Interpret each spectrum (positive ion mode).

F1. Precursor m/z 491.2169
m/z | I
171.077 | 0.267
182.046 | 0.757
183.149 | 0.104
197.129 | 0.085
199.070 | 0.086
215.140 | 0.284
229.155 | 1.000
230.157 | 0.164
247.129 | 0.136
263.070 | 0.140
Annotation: Likely formula C20H34N4O8S ([M+H]+, ion C20H35N4O8S+). Class: Polypeptides. Retention time: 112 s.
Annotated peaks: 171.077 C7H11N2O3+; 182.046 C8H8NO4+; 183.149 C10H19N2O+; 197.129 C10H17N2O2+; 199.070 C8H11N2O4+; 215.140 C10H19N2O3+; 229.155 C11H21N2O3+

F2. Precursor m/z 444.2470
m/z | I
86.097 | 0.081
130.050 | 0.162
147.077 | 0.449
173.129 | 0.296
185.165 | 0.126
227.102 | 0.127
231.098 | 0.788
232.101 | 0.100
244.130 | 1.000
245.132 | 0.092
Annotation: Likely formula C19H33N5O7 ([M+H]+, ion C19H34N5O7+). Retention time: 113 s.
Annotated peaks: 86.097 C5H12N+; 130.050 C5H8NO3+; 147.077 C5H11N2O3+; 173.129 C8H17N2O2+; 185.165 C10H21N2O+; 227.102 C10H15N2O4+; 231.098 C9H15N2O5+; 244.130 C10H18N3O4+
Structure candidates for C19H33N5O7 [M+H]+, most likely first: CCC(C)C(NC(=O)C(N)CO)C(=O)N1CCCC1C(=O)NC(CCC(N)=O)C(=O)O (in silico) 0.07; CC(C)CC(NC(=O)C(N)CO)C(=O)N1CCCC1C(=O)NC(CCC(N)=O)C(=O)O (in silico) 0.04; none of these 0.89

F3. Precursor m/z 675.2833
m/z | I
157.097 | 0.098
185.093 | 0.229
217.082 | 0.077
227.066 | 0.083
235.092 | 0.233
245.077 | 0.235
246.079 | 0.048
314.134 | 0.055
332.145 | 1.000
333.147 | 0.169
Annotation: Likely formula C27H42N6O14 ([M+H]+, ion C27H43N6O14+). Class: Polypeptides. Retention time: 113 s.
Annotated peaks: 157.097 C7H13N2O2+; 185.093 C8H13N2O3+

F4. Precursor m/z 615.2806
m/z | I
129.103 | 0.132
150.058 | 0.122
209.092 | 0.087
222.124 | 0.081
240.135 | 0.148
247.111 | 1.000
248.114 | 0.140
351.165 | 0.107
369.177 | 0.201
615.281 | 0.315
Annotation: Likely formula C26H42N6O9S ([M+H]+, ion C26H43N6O9S+). Class: Polypeptides. Retention time: 127 s.
Annotated peaks: 129.103 C6H13N2O+; 150.058 C5H12NO2S+; 209.092 C10H13N2O3+; 222.124 C11H16N3O2+; 240.135 C11H18N3O3+; 615.281 C26H43N6O9S+ precursor
Structure candidates for C26H42N6O9S [M+H]+, most likely first: CSCCC(NC(=O)C1CCCN1C(=O)C(CCC(=O)O)NC(=O)C(CCCCN)NC(=O)C1CCC(=O)N1)C(=O)O (in silico) 0.23; none of these 0.77

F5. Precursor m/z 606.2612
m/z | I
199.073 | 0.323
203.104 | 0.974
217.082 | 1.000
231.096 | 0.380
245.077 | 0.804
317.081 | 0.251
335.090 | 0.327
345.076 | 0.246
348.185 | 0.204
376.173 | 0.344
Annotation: Likely formula C24H39N5O13 ([M+H]+, ion C24H40N5O13+). Retention time: 131 s.
Annotated peaks: 199.073 C8H11N2O4+; 203.104 C8H15N2O4+; 217.082 C8H13N2O5+; 231.096 C9H15N2O5+; 245.077 C9H13N2O6+; 335.090 C8H19N2O12+; 345.076 C9H17N2O12+; 348.185 C13H26N5O6+

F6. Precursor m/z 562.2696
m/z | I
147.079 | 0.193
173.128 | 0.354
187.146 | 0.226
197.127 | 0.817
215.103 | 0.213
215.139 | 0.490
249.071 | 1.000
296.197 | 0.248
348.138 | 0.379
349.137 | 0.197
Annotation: Likely formula C23H39N5O11 ([M+H]+, ion C23H40N5O11+). Retention time: 141 s.
Annotated peaks: 173.128 C8H17N2O2+; 187.146 C9H19N2O2+; 215.103 C9H15N2O4+; 215.139 C10H19N2O3+; 296.197 C15H26N3O3+; 349.137 C12H21N4O8+

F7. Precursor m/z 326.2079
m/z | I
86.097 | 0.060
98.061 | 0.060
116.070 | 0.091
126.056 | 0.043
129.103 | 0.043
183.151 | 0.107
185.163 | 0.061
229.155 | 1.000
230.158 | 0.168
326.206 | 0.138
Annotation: Likely formula C16H27N3O4 ([M+H]+, ion C16H28N3O4+). Retention time: 158 s.
Annotated peaks: 86.097 C5H12N+; 98.061 C5H8NO+; 116.070 C5H10NO2+; 126.056 C6H8NO2+; 129.103 C6H13N2O+; 183.151 C10H19N2O+; 185.163 C10H21N2O+; 229.155 C11H21N2O3+; 326.206 C16H28N3O4+ precursor
Structure candidates for C16H27N3O4 [M+H]+, most likely first: Pro-Pro-Ile, CCC(C)C(NC(=O)C1CCCN1C(=O)C1CCCN1)C(=O)O 0.08; Pro-Ile-Pro, CCC(C)C(NC(=O)C1CCCN1)C(=O)N1CCCC1C(=O)O 0.04; none of these 0.88

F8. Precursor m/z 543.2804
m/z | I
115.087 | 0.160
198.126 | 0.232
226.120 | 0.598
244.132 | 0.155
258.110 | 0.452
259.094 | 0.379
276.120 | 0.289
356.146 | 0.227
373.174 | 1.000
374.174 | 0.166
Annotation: Likely formula C23H38N6O9 ([M+H]+, ion C23H39N6O9+). Retention time: 168 s.
Annotated peaks: 115.087 C5H11N2O+
Structure candidates for C23H38N6O9 [M+H]+, most likely first: CCC(C)C(NC(=O)CN)C(=O)N1CCCC1C(=O)NC(CCC(N)=O)C(=O)NC(CCC(=O)O)C(=O)O (in silico) 0.12; CC(C)CC(NC(=O)CN)C(=O)N1CCCC1C(=O)NC(CCC(N)=O)C(=O)NC(CCC(=O)O)C(=O)O (in silico) 0.09; none of these 0.79

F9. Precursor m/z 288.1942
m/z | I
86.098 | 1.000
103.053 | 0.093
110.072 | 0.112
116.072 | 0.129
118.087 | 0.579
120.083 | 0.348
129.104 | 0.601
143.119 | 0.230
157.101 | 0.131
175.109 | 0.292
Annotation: Likely formula C13H25N3O4 ([M+H]+, ion C13H26N3O4+). Class: Polypeptides. Retention time: 170 s.
Annotated peaks: 86.098 C5H12N+; 103.053 C8H7+; 110.072 C5H8N3+; 116.072 C5H10NO2+; 118.087 C5H12NO2+; 120.083 C8H10N+; 129.104 C6H13N2O+; 143.119 C7H15N2O+; 157.101 C12H13+; 175.109 C7H15N2O3+
Structure candidates for C13H25N3O4 [M+H]+, most likely first: Ile-Gly-Val, CCC(C)C(N)C(=O)NCC(=O)NC(C(=O)O)C(C)C 0.13; Leu-Gly-Val, CC(C)CC(N)C(=O)NCC(=O)NC(C(=O)O)C(C)C 0.11; none of these 0.76

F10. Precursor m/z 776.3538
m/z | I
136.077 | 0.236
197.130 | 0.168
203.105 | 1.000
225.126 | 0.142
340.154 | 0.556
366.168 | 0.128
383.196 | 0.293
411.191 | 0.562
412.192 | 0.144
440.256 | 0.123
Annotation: Likely formula C35H49N7O13 ([M+H]+, ion C35H50N7O13+). Class: Polypeptides. Retention time: 207 s.
Annotated peaks: 136.077 C8H10NO+; 197.130 C10H17N2O2+
Structure candidates for C35H49N7O13 [M+H]+, most likely first: CC(C)CC(NC(=O)C1CCC(=O)N1)C(=O)NC(CC(=O)O)C(=O)NC(C)C(=O)NC(Cc1ccc(O)cc1)C(=O)N1CCCC1C(=O)NC(CO)C(=O)O (in silico) 0.10; none of these 0.90

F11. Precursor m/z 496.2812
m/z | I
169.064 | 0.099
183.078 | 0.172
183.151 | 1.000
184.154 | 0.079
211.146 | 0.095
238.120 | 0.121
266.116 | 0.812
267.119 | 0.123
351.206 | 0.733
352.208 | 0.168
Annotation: Likely formula C23H37N5O7 ([M+H]+, ion C23H38N5O7+). Class: Polypeptides. Retention time: 208 s.
Annotated peaks: 169.064 C12H9O+; 183.078 C8H11N2O3+; 183.151 C10H19N2O+; 211.146 C11H19N2O2+; 238.120 C11H16N3O3+
Structure candidates for C23H37N5O7 [M+H]+, most likely first: CCC(C)C(NC(=O)C1CCCN1C(=O)CNC(=O)C1CCC(=O)N1)C(=O)NC(C(=O)O)C(C)C (in silico) 0.15; CC(C)CC(NC(=O)C1CCCN1C(=O)CNC(=O)C1CCC(=O)N1)C(=O)NC(C(=O)O)C(C)C (in silico) 0.04; none of these 0.81

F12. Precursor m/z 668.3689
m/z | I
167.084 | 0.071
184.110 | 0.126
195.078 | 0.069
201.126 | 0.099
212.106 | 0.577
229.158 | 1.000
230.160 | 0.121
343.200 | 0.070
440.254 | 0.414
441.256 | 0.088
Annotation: Likely formula C30H49N7O10 ([M+H]+, ion C30H50N7O10+). Retention time: 209 s.
Annotated peaks: 167.084 C8H11N2O2+; 195.078 C9H11N2O3+; 229.158 C16H21O+

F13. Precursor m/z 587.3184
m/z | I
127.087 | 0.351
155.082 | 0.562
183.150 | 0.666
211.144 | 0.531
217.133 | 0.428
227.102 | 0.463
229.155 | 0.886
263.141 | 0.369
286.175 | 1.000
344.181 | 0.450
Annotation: Likely formula C29H42N6O7 ([M+H]+, ion C29H43N6O7+). Class: Polypeptides. Retention time: 222 s.
Annotated peaks: 127.087 C6H11N2O+; 155.082 C7H11N2O2+; 183.150 C10H19N2O+; 211.144 C11H19N2O2+; 217.133 C13H17N2O+; 229.155 C11H21N2O3+; 344.181 C15H26N3O6+
Structure candidates for C29H42N6O7 [M+H]+, most likely first: CC(C)CC(NC(=O)C1CCCN1C(=O)C(Cc1ccccc1)NC(=O)C1CCCN1C(=O)CN)C(=O)NCC(=O)O (in silico) 0.09; CCC(C)C(NC(=O)C1CCCN1C(=O)C(Cc1ccccc1)NC(=O)C1CCCN1C(=O)CN)C(=O)NCC(=O)O (in silico) 0.03; none of these 0.88

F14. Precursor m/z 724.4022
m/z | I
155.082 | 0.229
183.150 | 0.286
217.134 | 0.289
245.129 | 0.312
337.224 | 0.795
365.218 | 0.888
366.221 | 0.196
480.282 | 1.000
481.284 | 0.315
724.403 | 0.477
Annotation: Likely formula C37H53N7O8 ([M+H]+, ion C37H54N7O8+). Class: Polypeptides. Retention time: 226 s.
Annotated peaks: 155.082 C7H11N2O2+; 183.150 C10H19N2O+; 217.134 C13H17N2O+; 245.129 C14H17N2O2+; 724.403 C37H54N7O8+ precursor
Structure candidates for C37H53N7O8 [M+H]+, most likely first: CCC(C)C(NC(=O)C1CCCN1C(=O)CNC(=O)C1CCCN1C(=O)C(Cc1ccccc1)NC(=O)C1CCCN1)C(=O)N1CCCC1C(=O)O (in silico) 0.15; CC(C)CC(NC(=O)C1CCCN1C(=O)CNC(=O)C1CCCN1C(=O)C(Cc1ccccc1)NC(=O)C1CCCN1)C(=O)N1CCCC1C(=O)O (in silico) 0.03; none of these 0.82

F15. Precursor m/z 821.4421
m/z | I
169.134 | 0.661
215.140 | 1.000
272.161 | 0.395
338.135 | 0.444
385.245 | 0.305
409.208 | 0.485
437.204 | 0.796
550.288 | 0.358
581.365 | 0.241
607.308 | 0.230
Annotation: Likely formula C38H60N8O12 ([M+H]+, ion C38H61N8O12+). Class: Polypeptides. Retention time: 229 s.
Annotated peaks: 169.134 C9H17N2O+; 215.140 C10H19N2O3+
Structure candidates for C38H60N8O12 [M+H]+, most likely first: CC(C)CC(NC(=O)C(NC(=O)C1CCCN1C(=O)C(CCC(=O)O)NC(=O)C1CCC(=O)N1)C(C)C)C(=O)NCC(=O)N1CCCC1C(=O)NC(C(=O)O)C(C)C (in silico) 0.20; none of these 0.80

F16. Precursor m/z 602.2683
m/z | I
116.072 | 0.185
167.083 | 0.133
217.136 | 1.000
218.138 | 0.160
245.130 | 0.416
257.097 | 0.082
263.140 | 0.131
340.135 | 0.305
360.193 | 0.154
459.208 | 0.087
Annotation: Likely formula C29H39N5O7S ([M+H]+, ion C29H40N5O7S+). Retention time: 244 s.
Annotated peaks: 116.072 C5H10NO2+; 167.083 C8H11N2O2+
Structure candidates for C29H39N5O7S [M+H]+, most likely first: CSCCC(NC(=O)C1CCC(=O)N1)C(=O)N1CCCC1C(=O)NC(Cc1ccccc1)C(=O)N1CCCC1C(=O)O (in silico) 0.22; none of these 0.78

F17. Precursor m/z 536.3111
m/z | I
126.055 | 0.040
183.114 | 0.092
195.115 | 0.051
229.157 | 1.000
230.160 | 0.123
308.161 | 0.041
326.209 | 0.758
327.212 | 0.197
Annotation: Likely formula C26H41N5O7 ([M+H]+, ion C26H42N5O7+). Class: Polypeptides. Retention time: 244 s.
Annotated peaks: 183.114 C9H15N2O2+; 195.115 C10H15N2O2+; 308.161 C15H22N3O4+
Structure candidates for C26H41N5O7 [M+H]+, most likely first: CCC(C)C(NC(=O)C1CCCN1C(=O)C1CCCN1C(=O)C(NC(=O)C1CCC(=O)N1)C(C)C)C(=O)O (in silico) 0.10; CC(C)CC(NC(=O)C1CCCN1C(=O)C1CCCN1C(=O)C(NC(=O)C1CCC(=O)N1)C(C)C)C(=O)O (in silico) 0.06; none of these 0.84

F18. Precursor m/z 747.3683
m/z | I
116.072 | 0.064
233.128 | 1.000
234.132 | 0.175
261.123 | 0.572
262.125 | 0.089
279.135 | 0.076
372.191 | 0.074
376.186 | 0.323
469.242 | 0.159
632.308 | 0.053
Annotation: Likely formula C39H50N6O9 ([M+H]+, ion C39H51N6O9+). Class: Polypeptides. Retention time: 260 s.
Annotated peaks: 116.072 C5H10NO2+; 233.128 C13H17N2O2+; 632.308 C34H42N5O7+

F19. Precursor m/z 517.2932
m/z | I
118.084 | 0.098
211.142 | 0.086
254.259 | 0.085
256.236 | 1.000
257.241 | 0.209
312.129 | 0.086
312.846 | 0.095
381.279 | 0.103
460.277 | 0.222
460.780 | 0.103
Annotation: No confident match or formula. Retention time: 285 s.

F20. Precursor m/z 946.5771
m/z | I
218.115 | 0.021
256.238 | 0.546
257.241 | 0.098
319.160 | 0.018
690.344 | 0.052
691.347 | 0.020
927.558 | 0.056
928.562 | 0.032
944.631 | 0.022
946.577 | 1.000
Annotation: Unassigned. Retention time: 291 s.

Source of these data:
Source given for the study: environmental samples
Acquired on: maXis
Preparation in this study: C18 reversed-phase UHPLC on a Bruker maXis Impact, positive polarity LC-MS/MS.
Material: bacterial isolate
Setting: cave
Dataset: Cave Bacteria Metabolic Profiling
MassIVE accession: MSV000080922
